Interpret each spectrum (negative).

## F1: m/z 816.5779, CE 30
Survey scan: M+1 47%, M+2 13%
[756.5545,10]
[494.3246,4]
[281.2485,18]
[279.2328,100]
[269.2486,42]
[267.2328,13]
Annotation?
Level 3: PC 17:0_18:2 | C43H82NO8P | [M+HCOO]-. Elutes at 696 s.
Peak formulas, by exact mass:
- 267.2328 C17H31O2-
- 269.2486 C17H33O2-
- 279.2328 C18H31O2-
- 281.2485 C18H33O2-
- 494.3246 C24H49NO7P-
- 756.5545 C42H79NO8P- (loss of C2H4O2)

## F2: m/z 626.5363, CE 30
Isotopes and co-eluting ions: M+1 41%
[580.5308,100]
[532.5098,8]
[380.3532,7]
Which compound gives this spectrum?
The ion is C37H72NO6-. Class: Organooxygen compounds. Elutes at 715 s.
Peak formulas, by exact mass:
- 380.3532 C24H46NO2-
- 532.5098 C35H66NO2- (loss of C2H6O4)
- 580.5308 C36H70NO4- (loss of CH2O2)

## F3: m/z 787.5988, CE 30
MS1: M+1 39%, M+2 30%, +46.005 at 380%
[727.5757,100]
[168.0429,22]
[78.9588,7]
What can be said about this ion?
Level 3: SM 37:2;O2 | C42H83N2O6P | [M+HCOO]-. Sum composition; the individual chains are not resolved. Elutes at 718 s.
Peak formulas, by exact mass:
- 78.9588 O3P-
- 168.0429 C4H11NO4P-
- 727.5757 C41H80N2O6P- (loss of C2H4O2)

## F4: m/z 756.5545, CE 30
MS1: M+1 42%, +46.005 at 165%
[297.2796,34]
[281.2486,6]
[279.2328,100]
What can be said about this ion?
phosphatidylethanolamine; PE 18:2_19:0; C42H80NO8P; [M-H]-. Double-bond positions are not determined. Elutes at 715 s.
Peak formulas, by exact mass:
- 279.2328 C18H31O2-
- 281.2486 C18H33O2-
- 297.2796 C19H37O2-

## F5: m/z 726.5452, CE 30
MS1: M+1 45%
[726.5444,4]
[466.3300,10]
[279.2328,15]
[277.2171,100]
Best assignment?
The ion is C41H77NO7P-. Class: Glycerophospholipids. Elutes at 704 s.
Peak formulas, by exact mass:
- 277.2171 C18H29O2-
- 279.2328 C18H31O2-
- 466.3300 C23H49NO6P-
- 726.5444 C41H77NO7P- precursor

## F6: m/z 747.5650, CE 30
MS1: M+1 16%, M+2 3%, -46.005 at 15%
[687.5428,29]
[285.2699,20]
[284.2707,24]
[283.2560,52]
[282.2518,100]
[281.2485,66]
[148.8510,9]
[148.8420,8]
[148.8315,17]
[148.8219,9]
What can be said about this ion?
Lipid: SM 34:1;O2 (C39H79N2O6P, [M+HCOO]-). Sum composition; the individual chains are not resolved. Elutes at 725 s.
Peak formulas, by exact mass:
- 281.2485 C18H33O2-
- 687.5428 C38H76N2O6P- (loss of C2H4O2)

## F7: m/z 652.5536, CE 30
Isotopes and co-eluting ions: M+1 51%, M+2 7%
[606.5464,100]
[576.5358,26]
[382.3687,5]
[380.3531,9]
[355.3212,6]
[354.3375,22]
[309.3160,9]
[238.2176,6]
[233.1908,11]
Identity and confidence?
The ion is C39H74NO6-. Elutes at 731 s.
Peak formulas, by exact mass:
- 233.1908 C16H25O-
- 238.2176 C15H28NO-
- 309.3160 C21H41O-
- 354.3375 C22H44NO2-
- 355.3212 C22H43O3-
- 380.3531 C24H46NO2-
- 382.3687 C24H48NO2-
- 576.5358 C37H70NO3- (loss of C2H4O3)
- 606.5464 C38H72NO4- (loss of CH2O2)

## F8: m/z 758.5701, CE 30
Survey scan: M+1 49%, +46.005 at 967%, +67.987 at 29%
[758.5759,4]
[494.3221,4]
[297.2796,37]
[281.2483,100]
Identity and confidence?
phosphatidylethanolamine; PE 18:1_19:0; C42H82NO8P; [M-H]-. Chain lengths come from the fragments; sn-positions and double-bond positions are open. Elutes at 741 s.
Peak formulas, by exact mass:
- 281.2483 C18H33O2-
- 297.2796 C19H37O2-
- 494.3221 C24H49NO7P-
- 758.5759 C42H81NO8P- precursor

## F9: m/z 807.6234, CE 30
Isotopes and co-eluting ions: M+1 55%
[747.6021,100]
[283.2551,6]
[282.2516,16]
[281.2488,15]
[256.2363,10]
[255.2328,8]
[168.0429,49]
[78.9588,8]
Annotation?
[M+HCOO]- of SM 37:0;O3, C42H87N2O7P. Elutes at 730 s.
Peak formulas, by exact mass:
- 78.9588 O3P-
- 168.0429 C4H11NO4P-
- 255.2328 C16H31O2-
- 281.2488 C18H33O2-
- 747.6021 C41H84N2O7P- (loss of C2H4O2)

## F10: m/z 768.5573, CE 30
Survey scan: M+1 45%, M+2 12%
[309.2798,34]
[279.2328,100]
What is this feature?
Lipid: PE 18:2_20:1 (C43H80NO8P, [M-H]-). Chain lengths come from the fragments; sn-positions and double-bond positions are open. Elutes at 696 s.
Peak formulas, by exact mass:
- 279.2328 C18H31O2-
- 309.2798 C20H37O2-

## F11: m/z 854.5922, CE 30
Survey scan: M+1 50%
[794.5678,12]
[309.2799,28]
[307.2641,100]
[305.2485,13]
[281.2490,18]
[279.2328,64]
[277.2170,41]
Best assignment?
Lipid: PC 38:4 (C46H84NO8P, [M+HCOO]-). Elutes at 687 s.
Peak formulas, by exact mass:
- 277.2170 C18H29O2-
- 279.2328 C18H31O2-
- 281.2490 C18H33O2-
- 305.2485 C20H33O2-
- 307.2641 C20H35O2-
- 309.2799 C20H37O2-
- 794.5678 C45H81NO8P- (loss of C2H4O2)

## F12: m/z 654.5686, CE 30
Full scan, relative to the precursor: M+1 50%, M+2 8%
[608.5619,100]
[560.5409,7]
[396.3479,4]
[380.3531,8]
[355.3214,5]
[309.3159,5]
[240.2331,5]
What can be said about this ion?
The ion is C39H76NO6-. Elutes at 741 s.
Peak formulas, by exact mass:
- 240.2331 C15H30NO-
- 309.3159 C21H41O-
- 355.3214 C22H43O3-
- 380.3531 C24H46NO2-
- 396.3479 C24H46NO3-
- 560.5409 C37H70NO2- (loss of C2H6O4)
- 608.5619 C38H74NO4- (loss of CH2O2)

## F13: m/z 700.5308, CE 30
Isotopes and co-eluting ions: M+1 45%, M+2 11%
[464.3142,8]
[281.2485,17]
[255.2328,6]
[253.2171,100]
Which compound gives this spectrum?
Likely formula C39H76NO7P ([M-H]-, ion C39H75NO7P-). Class: Glycerophospholipids. Elutes at 710 s.
Peak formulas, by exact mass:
- 253.2171 C16H29O2-
- 255.2328 C16H31O2-
- 281.2485 C18H33O2-
- 464.3142 C23H47NO6P-

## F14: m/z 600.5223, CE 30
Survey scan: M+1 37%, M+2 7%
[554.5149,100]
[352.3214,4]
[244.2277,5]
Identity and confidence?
The ion is C35H70NO6-. Class: Sphingolipids. Elutes at 685 s.
Peak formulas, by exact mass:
- 244.2277 C14H30NO2-
- 352.3214 C22H42NO2-
- 554.5149 C34H68NO4- (loss of CH2O2)

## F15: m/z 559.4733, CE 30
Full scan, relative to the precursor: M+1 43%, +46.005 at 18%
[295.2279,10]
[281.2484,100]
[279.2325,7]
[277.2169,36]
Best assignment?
The ion is C36H63O4-. Class: Fatty Acyls. Elutes at 702 s.
Peak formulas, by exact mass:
- 277.2169 C18H29O2-
- 279.2325 C18H31O2-
- 281.2484 C18H33O2-
- 295.2279 C18H31O3-

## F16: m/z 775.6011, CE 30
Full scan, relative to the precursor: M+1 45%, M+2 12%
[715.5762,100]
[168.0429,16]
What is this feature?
[M+HCOO]- of SM 36:1;O2, C41H83N2O6P. Elutes at 716 s.
Peak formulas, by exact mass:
- 168.0429 C4H11NO4P-
- 715.5762 C40H80N2O6P- (loss of C2H4O2)

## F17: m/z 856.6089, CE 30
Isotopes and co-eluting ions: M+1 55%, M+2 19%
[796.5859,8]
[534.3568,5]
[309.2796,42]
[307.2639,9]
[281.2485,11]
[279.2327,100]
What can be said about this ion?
PC 18:2_20:1, C46H86NO8P, [M+HCOO]-; phosphatidylcholine by its class-specific fragments. Elutes at 717 s.
Peak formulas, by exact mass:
- 279.2327 C18H31O2-
- 281.2485 C18H33O2-
- 307.2639 C20H35O2-
- 309.2796 C20H37O2-
- 534.3568 C27H53NO7P-
- 796.5859 C45H83NO8P- (loss of C2H4O2)

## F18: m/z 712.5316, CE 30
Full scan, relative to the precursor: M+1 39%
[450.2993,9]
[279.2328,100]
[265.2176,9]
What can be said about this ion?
Likely formula C40H76NO7P ([M-H]-, ion C40H75NO7P-). Class: Glycerophospholipids. Elutes at 700 s.
Peak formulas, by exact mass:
- 265.2176 C17H29O2-
- 279.2328 C18H31O2-
- 450.2993 C22H45NO6P-

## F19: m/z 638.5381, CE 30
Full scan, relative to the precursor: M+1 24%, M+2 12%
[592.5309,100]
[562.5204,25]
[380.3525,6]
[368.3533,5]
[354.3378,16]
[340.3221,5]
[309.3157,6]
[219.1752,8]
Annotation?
The ion is C38H72NO6-. Class: Fatty Acyls. Elutes at 710 s.
Peak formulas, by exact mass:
- 219.1752 C15H23O-
- 309.3157 C21H41O-
- 340.3221 C21H42NO2-
- 354.3378 C22H44NO2-
- 368.3533 C23H46NO2-
- 380.3525 C24H46NO2-
- 562.5204 C36H68NO3- (loss of C2H4O3)
- 592.5309 C37H70NO4- (loss of CH2O2)

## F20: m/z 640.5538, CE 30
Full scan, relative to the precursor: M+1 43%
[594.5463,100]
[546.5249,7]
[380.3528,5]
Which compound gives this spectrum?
The ion is C38H74NO6-. Elutes at 728 s.
Peak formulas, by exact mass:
- 380.3528 C24H46NO2-
- 546.5249 C36H68NO2- (loss of C2H6O4)
- 594.5463 C37H72NO4- (loss of CH2O2)

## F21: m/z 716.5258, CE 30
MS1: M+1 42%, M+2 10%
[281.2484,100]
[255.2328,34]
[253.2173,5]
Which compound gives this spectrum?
Lipid: PE 16:0_18:1 (C39H76NO8P, [M-H]-). Elutes at 702 s.
Peak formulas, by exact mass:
- 253.2173 C16H29O2-
- 255.2328 C16H31O2-
- 281.2484 C18H33O2-

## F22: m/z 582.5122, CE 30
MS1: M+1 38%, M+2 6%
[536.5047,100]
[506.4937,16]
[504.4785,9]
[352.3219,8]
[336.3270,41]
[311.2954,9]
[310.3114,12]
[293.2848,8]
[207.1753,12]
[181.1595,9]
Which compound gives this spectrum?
The ion is C35H68NO5-. Class: Sphingolipids. Elutes at 697 s.
Peak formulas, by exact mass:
- 181.1595 C12H21O-
- 207.1753 C14H23O-
- 293.2848 C20H37O-
- 310.3114 C20H40NO-
- 311.2954 C20H39O2-
- 336.3270 C22H42NO-
- 352.3219 C22H42NO2-
- 504.4785 C33H62NO2- (loss of C2H6O3)
- 506.4937 C33H64NO2- (loss of C2H4O3)
- 536.5047 C34H66NO3- (loss of CH2O2)

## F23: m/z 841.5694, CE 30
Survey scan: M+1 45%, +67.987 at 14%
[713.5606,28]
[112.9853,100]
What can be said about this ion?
The ion is C43H83N2NaO10P-. Another ion of the same compound would help confirm this. Elutes at 693 s.
Peak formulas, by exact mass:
- 112.9853 C2H2NaO4-

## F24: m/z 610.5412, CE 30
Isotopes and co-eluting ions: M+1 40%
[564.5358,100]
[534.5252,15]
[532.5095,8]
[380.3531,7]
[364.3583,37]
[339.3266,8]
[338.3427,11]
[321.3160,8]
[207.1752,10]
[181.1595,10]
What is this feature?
The ion is C37H72NO5-. Class: Sphingolipids. Elutes at 736 s.
Peak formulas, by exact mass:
- 181.1595 C12H21O-
- 207.1752 C14H23O-
- 321.3160 C22H41O-
- 338.3427 C22H44NO-
- 339.3266 C22H43O2-
- 364.3583 C24H46NO-
- 380.3531 C24H46NO2-
- 532.5095 C35H66NO2- (loss of C2H6O3)
- 534.5252 C35H68NO2- (loss of C2H4O3)
- 564.5358 C36H70NO3- (loss of CH2O2)

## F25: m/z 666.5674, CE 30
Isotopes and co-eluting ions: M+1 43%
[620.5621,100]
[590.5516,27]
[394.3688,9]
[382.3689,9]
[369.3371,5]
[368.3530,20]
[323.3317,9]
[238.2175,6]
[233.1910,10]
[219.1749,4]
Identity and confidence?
The ion is C40H76NO6-. Class: Fatty Acyls. Elutes at 743 s.
Peak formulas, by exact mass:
- 219.1749 C15H23O-
- 233.1910 C16H25O-
- 238.2175 C15H28NO-
- 323.3317 C22H43O-
- 368.3530 C23H46NO2-
- 369.3371 C23H45O3-
- 382.3689 C24H48NO2-
- 394.3688 C25H48NO2-
- 590.5516 C38H72NO3- (loss of C2H4O3)
- 620.5621 C39H74NO4- (loss of CH2O2)

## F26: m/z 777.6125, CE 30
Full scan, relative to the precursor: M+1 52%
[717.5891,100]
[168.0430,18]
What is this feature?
Lipid: SM 36:0;O2 (C41H85N2O6P, [M+HCOO]-). Only the total of carbons and double bonds is known. Elutes at 735 s.
Peak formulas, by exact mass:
- 168.0430 C4H11NO4P-
- 717.5891 C40H82N2O6P- (loss of C2H4O2)

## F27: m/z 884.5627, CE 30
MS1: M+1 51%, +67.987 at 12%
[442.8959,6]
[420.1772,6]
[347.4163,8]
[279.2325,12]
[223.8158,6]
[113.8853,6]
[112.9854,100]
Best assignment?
The ion is C45H84NNaO12P-. Another ion of the same compound would help confirm this. Elutes at 702 s.
Peak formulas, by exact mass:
- 112.9854 C2H2NaO4-
- 279.2325 C18H31O2-

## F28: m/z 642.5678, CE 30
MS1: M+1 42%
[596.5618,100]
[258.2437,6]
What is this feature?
The ion is C38H76NO6-. Class: Sphingolipids. Elutes at 740 s.
Peak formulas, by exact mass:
- 258.2437 C15H32NO2-
- 596.5618 C37H74NO4- (loss of CH2O2)

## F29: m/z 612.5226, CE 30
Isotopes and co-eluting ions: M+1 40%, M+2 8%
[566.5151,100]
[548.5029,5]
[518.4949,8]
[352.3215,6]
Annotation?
The ion is C36H70NO6-. Class: Organooxygen compounds. Elutes at 691 s.
Peak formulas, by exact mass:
- 352.3215 C22H42NO2-
- 518.4949 C34H64NO2- (loss of C2H6O4)
- 548.5029 C35H66NO3- (loss of CH2O2 + H2O)
- 566.5151 C35H68NO4- (loss of CH2O2)

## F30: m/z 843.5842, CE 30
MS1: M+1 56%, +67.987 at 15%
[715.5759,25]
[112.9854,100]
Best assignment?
The ion is C43H85N2NaO10P-. Another ion of the same compound would help confirm this. Elutes at 710 s.
Peak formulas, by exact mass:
- 112.9854 C2H2NaO4-

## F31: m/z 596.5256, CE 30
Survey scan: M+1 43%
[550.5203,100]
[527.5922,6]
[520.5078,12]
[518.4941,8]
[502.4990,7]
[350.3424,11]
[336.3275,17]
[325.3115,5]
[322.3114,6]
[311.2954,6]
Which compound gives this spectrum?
The ion is C36H70NO5-. Class: Sphingolipids. Elutes at 708 s.
Peak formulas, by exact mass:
- 311.2954 C20H39O2-
- 322.3114 C21H40NO-
- 325.3115 C21H41O2-
- 336.3275 C22H42NO-
- 350.3424 C23H44NO-
- 502.4990 C34H64NO- (loss of C2H6O4)
- 518.4941 C34H64NO2- (loss of C2H6O3)
- 520.5078 C34H66NO2- (loss of C2H4O3)
- 550.5203 C35H68NO3- (loss of CH2O2)

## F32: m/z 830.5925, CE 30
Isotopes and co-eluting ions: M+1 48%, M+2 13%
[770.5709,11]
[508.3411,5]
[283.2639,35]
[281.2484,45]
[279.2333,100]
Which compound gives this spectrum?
PC 36:2, C44H84NO8P, [M+HCOO]-; phosphatidylcholine by its class-specific fragments. Sum composition; the individual chains are not resolved. Elutes at 722 s.
Peak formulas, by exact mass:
- 279.2333 C18H31O2-
- 281.2484 C18H33O2-
- 283.2639 C18H35O2-
- 508.3411 C25H51NO7P-
- 770.5709 C43H81NO8P- (loss of C2H4O2)

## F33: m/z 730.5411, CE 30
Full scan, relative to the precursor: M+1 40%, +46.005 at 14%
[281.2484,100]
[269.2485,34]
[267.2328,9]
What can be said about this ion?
phosphatidylethanolamine; PE 17:0_18:1; C40H78NO8P; [M-H]-. Elutes at 705 s.
Peak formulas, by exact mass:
- 267.2328 C17H31O2-
- 269.2485 C17H33O2-
- 281.2484 C18H33O2-

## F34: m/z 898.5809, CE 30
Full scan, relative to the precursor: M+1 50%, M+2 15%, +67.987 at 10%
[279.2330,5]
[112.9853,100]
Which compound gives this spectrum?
The ion is C46H86NNaO12P-. Another ion of the same compound would help confirm this. Elutes at 723 s.
Peak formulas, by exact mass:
- 112.9853 C2H2NaO4-
- 279.2330 C18H31O2-

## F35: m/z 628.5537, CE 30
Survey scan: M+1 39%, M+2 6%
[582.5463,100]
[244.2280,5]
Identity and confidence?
The ion is C37H74NO6-. Class: Sphingolipids. Elutes at 727 s.
Peak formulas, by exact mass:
- 244.2280 C14H30NO2-
- 582.5463 C36H72NO4- (loss of CH2O2)

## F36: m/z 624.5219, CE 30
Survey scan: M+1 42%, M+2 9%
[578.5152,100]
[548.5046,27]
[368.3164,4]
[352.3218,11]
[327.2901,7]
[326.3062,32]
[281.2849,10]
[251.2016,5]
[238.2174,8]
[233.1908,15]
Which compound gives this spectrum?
The ion is C37H70NO6-. Class: Fatty Acyls. Elutes at 687 s.
Peak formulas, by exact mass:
- 233.1908 C16H25O-
- 238.2174 C15H28NO-
- 251.2016 C16H27O2-
- 281.2849 C19H37O-
- 326.3062 C20H40NO2-
- 327.2901 C20H39O3-
- 352.3218 C22H42NO2-
- 368.3164 C22H42NO3-
- 548.5046 C35H66NO3- (loss of C2H4O3)
- 578.5152 C36H68NO4- (loss of CH2O2)

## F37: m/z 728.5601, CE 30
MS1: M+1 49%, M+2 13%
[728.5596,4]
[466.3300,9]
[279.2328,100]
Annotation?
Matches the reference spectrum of PE O-36:2: C41H80NO7P, ion [M-H]-. Compound class: ether phosphatidylethanolamine. Elutes at 730 s.
Peak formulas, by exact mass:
- 279.2328 C18H31O2-
- 466.3300 C23H49NO6P-
- 728.5596 C41H79NO7P- precursor

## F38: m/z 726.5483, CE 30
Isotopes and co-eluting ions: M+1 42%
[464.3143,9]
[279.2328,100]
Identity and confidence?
Likely formula C41H78NO7P ([M-H]-, ion C41H77NO7P-). Class: Glycerophospholipids. Elutes at 731 s.
Peak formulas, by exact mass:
- 279.2328 C18H31O2-
- 464.3143 C23H47NO6P-

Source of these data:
Organism or sample type: Helicoverpa armigera
Instrument: Thermo Fusion Tribrid Orbitrap
Study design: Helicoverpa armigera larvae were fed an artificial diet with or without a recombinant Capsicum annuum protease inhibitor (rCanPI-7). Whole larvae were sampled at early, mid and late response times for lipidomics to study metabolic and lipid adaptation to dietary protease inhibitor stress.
Method: negative mode
Medium: artificial diet
Time: late response (48 h)
Material: whole larvae
Treatment: artificial diet (control)
Study: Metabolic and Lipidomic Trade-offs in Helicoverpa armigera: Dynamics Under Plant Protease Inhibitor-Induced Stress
